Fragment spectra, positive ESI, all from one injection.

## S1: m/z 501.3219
185.1331: 100% C14H17+
199.1488: 93% C15H19+
173.1328: 68% C13H17+
159.1172: 67% C12H15+
95.0862: 63% C7H11+
437.3068: 62% C29H41O3+
175.1487: 60% C13H19+
483.3129: 58% C30H43O5+
419.2960: 55% C29H39O2+
161.1327: 52% C12H17+
147.1173: 46% C11H15+
231.1385: 45%
107.0861: 42% C8H11+
187.1486: 42% C14H19+
What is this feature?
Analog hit: ilexgeninA | CC1CCC2(C(=O)O)CCC3(C)C(=CCC4C5(C)CCC(O)C(C)(C(=O)O)C5CCC43C)C2C1(C)O | [M+H]+ | delta -2.0157 | -H2. Likely C30H44O6, observed as [M+H]+. Treat the relationship as a lead only. Observed at 14.6 min.

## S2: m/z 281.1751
245.1542: 100% C16H21O2+
95.0862: 85% C7H11+
109.1017: 70% C8H13+
263.1649: 59% C16H23O3+
81.0707: 55% C6H9+
121.1016: 43% C9H13+
107.0860: 38% C8H11+
83.0863: 35% C6H11+
123.0809: 34% C8H11O+
93.0705: 34% C7H9+
69.0708: 32% C5H9+
281.1742: 32% precursor
123.1172: 32% C9H15+
97.1017: 31% C7H13+
Which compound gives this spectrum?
The ion is C16H25O4+. Observed at 14.8 min.

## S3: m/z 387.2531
369.2426: 100% C24H33O3+
105.0703: 69% C8H9+
311.2009: 59% C21H27O2+
155.0857: 25% C12H11+
173.0964: 21% C12H13O+
351.2323: 17% C24H31O2+
183.1172: 13% C14H15+
121.0651: 13% C8H9O+
197.1329: 11% C15H17+
333.2217: 9% C24H29O+
293.1904: 9% C21H25O+
209.1330: 9% C16H17+
210.1405: 7%
275.1800: 7% C21H23+
Identity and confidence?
The ion is C24H35O4+. Likely class: Steroids and steroid derivatives. Observed at 14.6 min.
Possible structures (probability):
  12alpha-hydroxy-3-oxochola-4,6-dien-24-oate, CC(CCC(=O)O)C1CCC2C3C=CC4=CC(=O)CCC4(C)C3CC(O)C12C as [M+H]+: 0.27
  7alpha,12alpha-dihydroxy-3-oxochol-4-en-24-oate, CC(CCC(=O)O)C1CCC2C3C(O)CC4=CC(=O)CCC4(C)C3CC(O)C12C as [M+H-H2O]+: 0.05
  none of these: 0.68

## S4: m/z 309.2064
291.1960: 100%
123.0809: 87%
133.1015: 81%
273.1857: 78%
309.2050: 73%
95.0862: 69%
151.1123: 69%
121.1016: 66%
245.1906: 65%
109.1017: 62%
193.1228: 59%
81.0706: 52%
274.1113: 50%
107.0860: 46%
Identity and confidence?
Not annotated. Observed at 14.6 min.

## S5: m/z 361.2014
123.0445: 100% C7H7O2+
203.1436: 39% C14H19O+
343.1910: 37% C21H27O4+
297.1854: 36% C20H25O2+
325.1807: 34% C21H25O3+
147.1172: 23% C11H15+
95.0498: 22% C6H7O+
279.1751: 22% C20H23O+
307.1699: 21% C21H23O2+
95.0862: 20% C7H11+
141.0550: 19% C7H9O3+
145.1015: 19% C11H13+
201.0917: 18% C13H13O2+
175.1485: 16% C13H19+
Which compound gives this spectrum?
The ion is C21H29O5+. Likely class: Prenol lipids. Observed at 14.6 min.

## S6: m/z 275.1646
165.0914: 100% C10H13O2+
119.0859: 95% C9H11+
147.0807: 89% C10H11O+
105.0705: 70% C8H9+
147.1172: 66% C11H15+
161.0965: 58% C11H13O+
133.1015: 55% C10H13+
275.1646: 52% precursor
159.1171: 47% C12H15+
257.1903: 41%
95.0861: 28% C7H11+
81.0706: 27% C6H9+
93.0705: 27% C7H9+
145.1014: 27% C11H13+
Best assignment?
The ion is C17H23O3+. Observed at 14.8 min.

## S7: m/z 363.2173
123.0445: 100% C7H7O2+
327.1963: 99% C21H27O3+
223.1696: 97% C14H23O2+
345.2069: 88% C21H29O4+
309.1857: 59% C21H25O2+
251.0472: 59%
363.2171: 50% precursor
205.1592: 45% C14H21O+
201.0917: 40% C13H13O2+
299.2014: 33% C20H27O2+
95.0862: 30% C7H11+
221.1173: 29% C13H17O3+
141.0549: 29% C7H9O3+
107.0860: 27% C8H11+
Identity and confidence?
Likely formula C21H30O5 ([M+H]+, ion C21H31O5+). Likely class: Prenol lipids. Observed at 14.8 min.
Possible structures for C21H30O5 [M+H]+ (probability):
  Tricycloalternarene K, CC(CCCC(C)C1=CCC2(C)OC3=C(CC12)C(=O)CCC3O)C(=O)O: 0.08
  CC(CCCC(C)C1=CCC2(C)OC3=C(CC12)C(=O)C(O)CC3)C(=O)O: 0.04
  CC(C=O)=CCCC(C)C1=CCC(C)(O)C1CC1=C(O)CCC(O)C1=O: 0.03
  none of these: 0.85

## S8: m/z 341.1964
267.1234: 100% C14H19O5+
149.0601: 49% C9H9O2+
107.0497: 42% C7H7O+
163.1120: 29% C11H15O+
101.0603: 18% C5H9O2+
71.0500: 14% C4H7O+
323.1859: 14% C18H27O5+
83.0499: 13% C5H7O+
119.0707: 10% C5H11O3+
111.0810: 7% C7H11O+
161.0813: 6% C7H13O4+
95.0862: 5% C7H11+
109.1017: 5% C8H13+
81.0707: 4% C6H9+
Annotation?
The ion is C18H29O6+. Likely class: Benzene and substituted derivatives. Observed at 14.9 min.

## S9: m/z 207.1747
207.1748: 100% precursor
189.1642: 71% C14H21+
95.0862: 36% C7H11+
133.1014: 30% C10H13+
109.1019: 30% C8H13+
161.0967: 25%
119.0862: 23% C9H11+
81.0706: 20% C6H9+
147.1172: 20% C11H15+
121.1015: 20% C9H13+
149.1331: 19% C11H17+
107.0860: 18% C8H11+
123.0809: 17% C8H11O+
123.1175: 16% C9H15+
Which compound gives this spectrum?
The ion is C14H23O+. Observed at 14.6 min.

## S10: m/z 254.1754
191.1435: 100% C13H19O+
237.1489: 71% C14H21O3+
219.1384: 52% C14H19O2+
193.1592: 20% C13H21O+
109.0653: 6% C7H9O+
95.0862: 6% C7H11+
195.1383: 6% C12H19O2+
57.0708: 5% C4H9+
201.1280: 5% C14H17O+
81.0707: 5% C6H9+
109.1017: 5% C8H13+
163.0754: 5%
137.0965: 4% C9H13O+
121.1018: 4% C9H13+
Which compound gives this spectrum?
Likely formula C14H20O3 ([M+NH4]+, ion C14H24NO3+). Observed at 14.6 min.

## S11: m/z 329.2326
293.2119: 100% C18H29O3+
275.2011: 73% C18H27O2+
98.9849: 56%
95.0861: 41% C7H11+
109.1018: 35% C8H13+
81.0706: 33% C6H9+
125.0965: 27% C8H13O+
121.1017: 26% C9H13+
265.2172: 26% C17H29O2+
83.0862: 22% C6H11+
113.0603: 21% C6H9O2+
147.1168: 21% C11H15+
93.0705: 21% C7H9+
67.0552: 21% C5H7+
Which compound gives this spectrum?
The ion is C18H33O5+. Observed at 14.7 min.

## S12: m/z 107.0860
79.0550: 100% C6H7+
107.0861: 38% precursor
91.0549: 34% C7H7+
105.0705: 14%
95.0497: 11%
81.0707: 9% C6H9+
89.0604: 4%
105.0454: 4%
What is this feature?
Tentative composition C8H11+. Observed at 14.7 min.

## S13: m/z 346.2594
293.2118: 100% C18H29O3+
275.2012: 34% C18H27O2+
113.0602: 11% C6H9O2+
265.2169: 10% C17H29O2+
95.0861: 9% C7H11+
153.0912: 8% C9H13O2+
167.1071: 8% C10H15O2+
97.0654: 8% C6H9O+
81.0705: 7% C6H9+
109.1017: 7% C8H13+
123.0809: 6% C8H11O+
121.1016: 6% C9H13+
67.0551: 5% C5H7+
257.1900: 5% C18H25O+
Identity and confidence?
Likely formula C18H32O5 ([M+NH4]+, ion C18H36NO5+). Likely class: Fatty Acyls. Observed at 14.6 min.

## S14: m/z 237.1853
109.1017: 100% C8H13+
95.0862: 96% C7H11+
81.0706: 48% C6H9+
121.1016: 47% C9H13+
237.1852: 41% precursor
191.1437: 30% C13H19O+
219.1747: 30% C15H23O+
107.0860: 30% C8H11+
123.1172: 28% C9H15+
195.1383: 23% C12H19O2+
179.1071: 21% C11H15O2+
177.1276: 20% C12H17O+
123.0809: 19% C8H11O+
163.1484: 18% C12H19+
Which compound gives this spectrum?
The ion is C15H25O2+. Observed at 14.6 min.

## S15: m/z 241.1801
121.1017: 100% C9H13+
95.0861: 78% C7H11+
107.0861: 77% C8H11+
81.0706: 75% C6H9+
125.0964: 71% C8H13O+
109.1017: 71% C8H13+
181.1590: 69% C12H21O+
223.1698: 69% C14H23O2+
123.1174: 59% C9H15+
165.1276: 53% C11H17O+
69.0707: 51% C5H9+
123.0809: 50% C8H11O+
205.1595: 43% C14H21O+
177.1642: 43% C13H21+
Identity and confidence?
The ion is C14H25O3+. Observed at 14.7 min.

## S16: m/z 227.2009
85.0655: 100% C5H9O+
121.1016: 81% C9H13+
109.1017: 76% C8H13+
57.0709: 74% C4H9+
191.1073: 72%
95.0862: 71% C7H11+
81.0707: 61% C6H9+
83.0863: 59% C6H11+
149.0965: 58%
69.0707: 57% C5H9+
209.1542: 56%
135.1173: 55%
123.0809: 54% C8H11O+
191.1801: 53% C14H23+
Best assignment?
Likely formula C14H26O2 ([M+H]+, ion C14H27O2+). Likely class: Fatty Acyls. Observed at 14.7 min.

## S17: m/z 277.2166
135.1172: 100% C10H15+
121.1016: 93% C9H13+
93.0705: 86% C7H9+
277.2168: 77% precursor
107.0861: 70% C8H11+
81.0706: 57% C6H9+
231.1381: 56%
95.0862: 51% C7H11+
149.1329: 43% C11H17+
259.1333: 38%
79.0550: 37% C6H7+
133.1015: 36% C10H13+
235.1695: 34% C15H23O2+
119.0859: 30% C9H11+
What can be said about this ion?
The ion is C18H29O2+. Likely class: Fatty Acyls. Observed at 14.9 min.

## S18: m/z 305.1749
151.0757: 100% C9H11O2+
191.1071: 46% C12H15O2+
97.1019: 10% C7H13+
81.0706: 9% C6H9+
95.0862: 8% C7H11+
189.0914: 8% C12H13O2+
123.0809: 8% C8H11O+
163.0759: 7% C10H11O2+
93.0706: 7% C7H9+
192.1106: 7%
109.1018: 7% C8H13+
121.1017: 6% C9H13+
69.0708: 6% C5H9+
269.1909: 5%
Which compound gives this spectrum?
The ion is C18H25O4+. Likely class: Benzopyrans. Observed at 14.7 min.

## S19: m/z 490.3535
149.0965: 100% C10H13O+
427.3220: 97% C28H43O3+
409.3114: 81% C28H41O2+
217.1592: 57% C15H21O+
455.3170: 57% C29H43O4+
191.1436: 51% C13H19O+
185.1331: 47% C14H17+
187.1482: 43% C14H19+
391.3007: 41% C28H39O+
437.3068: 38% C29H41O3+
233.1539: 36% C15H21O2+
199.1485: 32% C15H19+
173.1331: 29% C13H17+
109.1016: 28% C8H13+
What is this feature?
The ion is C29H48NO5+. Observed at 14.8 min.

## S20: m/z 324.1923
278.1869: 100% C15H24N3O2+
324.1925: 95% precursor
193.0977: 50% C10H13N2O2+
165.1027: 7% C9H13N2O+
306.1813: 6% C16H24N3O3+
211.1083: 4%
279.1908: 4%
123.0809: 3%
167.1186: 3%
121.1018: 3%
169.0862: 3%
209.1175: 2%
Annotation?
Likely formula C16H25N3O4 ([M+H]+, ion C16H26N3O4+). Likely class: Carboxylic acids and derivatives. Observed at 14.8 min.

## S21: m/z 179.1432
179.1433: 100% precursor
119.0860: 65% C9H11+
161.0964: 58%
161.1328: 53% C12H17+
95.0861: 45% C7H11+
121.1015: 40% C9H13+
59.0500: 38% C3H7O+
137.0600: 35%
133.1014: 30% C10H13+
137.0966: 28% C9H13O+
81.0707: 25% C6H9+
57.0708: 22% C4H9+
109.1018: 17% C8H13+
91.0549: 17% C7H7+
What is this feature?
The ion is C12H19O+. Observed at 14.6 min.

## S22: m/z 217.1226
111.0446: 100% C6H7O2+
173.0813: 61%
155.0706: 44%
171.1172: 33% C13H15+
217.1236: 33% precursor
157.1016: 32% C12H13+
189.1278: 28% C13H17O+
199.1125: 18% C14H15O+
89.0604: 11%
83.0499: 10% C5H7O+
111.1174: 8%
175.1122: 7% C12H15O+
129.0552: 7%
69.0708: 7% C5H9+
Best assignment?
The ion is C14H17O2+. Observed at 14.9 min.

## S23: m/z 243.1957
189.1642: 100% C14H21+
95.0861: 65% C7H11+
109.1017: 59% C8H13+
97.1018: 55% C7H13+
81.0706: 54% C6H9+
133.1015: 51% C10H13+
123.1173: 48% C9H15+
107.0861: 48% C8H11+
83.0862: 45% C6H11+
69.0707: 39% C5H9+
121.1016: 39% C9H13+
67.0551: 32% C5H7+
147.1171: 30% C11H15+
119.0859: 29% C9H11+
Identity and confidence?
The ion is C14H27O3+. Observed at 14.6 min.

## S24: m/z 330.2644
95.0862: 100% C7H11+
121.1016: 92% C9H13+
135.1171: 79% C10H15+
81.0706: 75% C6H9+
107.0861: 73% C8H11+
93.0705: 64% C7H9+
277.2168: 62% C18H29O2+
149.1328: 59% C11H17+
109.1017: 58% C8H13+
67.0551: 47% C5H7+
173.1329: 46% C13H17+
133.1015: 44% C10H13+
83.0863: 40% C6H11+
71.0500: 37% C4H7O+
Best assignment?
Likely formula C18H32O4 ([M+NH4]+, ion C18H36NO4+). Observed at 14.8 min.

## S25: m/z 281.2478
95.0862: 100% C7H11+
109.1018: 84% C8H13+
81.0707: 62% C6H9+
245.1539: 51%
121.1018: 47% C9H13+
83.0863: 43% C6H11+
97.1019: 42% C7H13+
107.0861: 42% C8H11+
93.0705: 40% C7H9+
69.0707: 39% C5H9+
263.1651: 37%
57.0709: 33% C4H9+
99.0447: 30% C5H7O2+
67.0551: 29% C5H7+
Annotation?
The ion is C18H33O2+. Observed at 14.7 min.

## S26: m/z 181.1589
123.0808: 100% C8H11O+
181.1592: 50% precursor
163.1483: 46% C12H19+
121.1016: 44% C9H13+
107.0859: 25% C8H11+
93.0706: 22% C7H9+
81.0707: 20% C6H9+
135.1172: 18% C10H15+
163.1125: 17%
95.0860: 15% C7H11+
135.0806: 15%
83.0860: 13% C6H11+
97.1016: 12% C7H13+
83.0500: 12% C5H7O+
Best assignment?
The ion is C12H21O+. Observed at 14.6 min.

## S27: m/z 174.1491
139.1122: 100% C9H15O+
121.1016: 31% C9H13+
157.1227: 29% C9H17O2+
69.0707: 24% C5H9+
81.0706: 20% C6H9+
146.0603: 19%
97.0654: 15% C6H9O+
97.1017: 14% C7H13+
95.0863: 14% C7H11+
93.0705: 13% C7H9+
111.1173: 13% C8H15+
67.0551: 8% C5H7+
110.1050: 6%
79.0553: 3%
What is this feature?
Likely formula C9H16O2 ([M+NH4]+, ion C9H20NO2+). Likely class: Lactones. Observed at 14.7 min.
Possible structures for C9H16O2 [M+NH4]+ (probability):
  -Nonanolactone, CCCCCC1CCC(=O)O1: 0.20
  3-Methyl-4-octanolide, CCCCC1OC(=O)CC1C: 0.11
  6-methyl-6-propyloxan-2-one, CCCC1(C)CCCC(=O)O1: 0.07
  6,6-diethyloxan-2-one, CCC1(CC)CCCC(=O)O1: 0.06
  4-methyl-4-pentyloxetan-2-one, CCCCCC1(C)CC(=O)O1: 0.04
  none of these: 0.52

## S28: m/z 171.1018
69.0707: 100% C5H9+
111.0809: 93% C7H11O+
125.0964: 79% C8H13O+
83.0862: 65% C6H11+
107.0860: 47% C8H11+
93.0705: 42% C7H9+
153.0912: 41% C9H13O2+
135.1171: 31%
153.1276: 31%
55.0552: 27% C4H7+
95.0861: 26% C7H11+
97.1018: 25% C7H13+
97.0656: 21% C6H9O+
109.1015: 20% C8H13+
Which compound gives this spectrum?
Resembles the [M+H]+ spectrum of 6-[(2Z)-pent-2-en-1-yl]oxan-2-one (CCC=CCC1CCCC(=O)O1, m/z 169.1223); the precursor differs by +O -CH2. Formula C9H14O3, [M+H]+. The scaffold is a hypothesis. Observed at 14.6 min.

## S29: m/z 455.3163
95.0862: 100% C7H11+
159.1172: 90% C12H15+
107.0861: 66% C8H11+
81.0707: 63% C6H9+
121.1017: 62% C9H13+
109.1018: 59% C8H13+
147.1172: 58% C11H15+
153.0911: 56% C9H13O2+
187.1486: 56% C14H19+
171.1170: 54% C13H15+
279.2107: 52% C21H27+
437.3079: 50% C29H41O3+
145.1015: 50% C11H13+
173.1331: 49% C13H17+
Annotation?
The ion is C29H43O4+. Observed at 14.6 min.

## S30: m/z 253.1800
95.0862: 100% C7H11+
81.0706: 78% C6H9+
109.1016: 57% C8H13+
107.0860: 53% C8H11+
123.0808: 50% C8H11O+
57.0708: 47% C4H9+
121.1017: 46% C9H13+
235.1704: 46% C15H23O2+
135.1169: 37% C10H15+
235.1333: 36%
119.0860: 35% C9H11+
133.1015: 33% C10H13+
189.1643: 33%
123.1172: 32% C9H15+
Annotation?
Level 3: related to the [M+H]+ ion of b-Caryophyllene oxide, C=C1CCC2OC2(C)CCC2C1CC2(C)C, with +O2 (+31.9898 Da). That gives C15H24O3 ([M+H]+). Treat the relationship as a lead only. Observed at 14.6 min.

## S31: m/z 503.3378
175.1486: 100% C13H19+
95.0861: 92% C7H11+
187.1484: 80% C14H19+
107.0859: 79% C8H11+
247.1697: 79% C16H23O2+
173.1330: 79% C13H17+
121.1015: 69% C9H13+
133.1015: 69% C10H13+
159.1173: 68% C12H15+
119.0861: 67% C9H11+
147.1170: 64% C11H15+
145.1016: 63% C11H13+
467.3203: 63% C30H43O4+
161.1329: 62% C12H17+
Identity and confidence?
Formula C30H46O6, ion [M+H]+. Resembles ilexgeninA (CC1CCC2(C(=O)O)CCC3(C)C(=CCC4C5(C)CCC(O)C(C)(C(=O)O)C5CCC43C)C2C1(C)O) but not peak for peak; possibly an isomer. Belongs to Prenol lipids. Observed at 14.9 min.

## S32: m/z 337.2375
165.0912: 100% C10H13O2+
209.1904: 92% C14H25O+
95.0862: 43% C7H11+
301.1805: 41%
337.2382: 37% precursor
283.1699: 32%
109.1016: 29% C8H13+
135.1172: 29% C10H15+
123.0809: 28% C8H11O+
107.0860: 27% C8H11+
81.0706: 27% C6H9+
169.0867: 26% C9H13O3+
121.1016: 25% C9H13+
301.2169: 25% C20H29O2+
Identity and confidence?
The ion is C20H33O4+. Observed at 14.7 min.

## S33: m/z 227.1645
57.0708: 100% C4H9+
85.0655: 89% C5H9O+
121.1017: 77% C9H13+
69.0707: 67% C5H9+
95.0862: 64% C7H11+
109.1017: 59% C8H13+
107.0861: 54% C8H11+
111.0809: 54% C7H11O+
81.0706: 52% C6H9+
149.0964: 51% C10H13O+
191.1072: 49%
209.1541: 47% C13H21O2+
83.0863: 47% C6H11+
123.0810: 46% C8H11O+
What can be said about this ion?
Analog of 5-Dodecanolide (CCCCCCCC1CCCC(=O)O1); mass difference +27.9949, +CO. So [M+H]+ of C13H22O3. Treat the relationship as a lead only. Observed at 14.7 min.

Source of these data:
Organism: Mus musculus
Instrument: Q-Exactive
Study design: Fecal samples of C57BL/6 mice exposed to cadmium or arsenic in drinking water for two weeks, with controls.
Medium: drinking water
Method: nanoLC Q-Exactive positive DDA
Strain: C57BL/6
Material: feces
Time: 2 weeks exposure
Title: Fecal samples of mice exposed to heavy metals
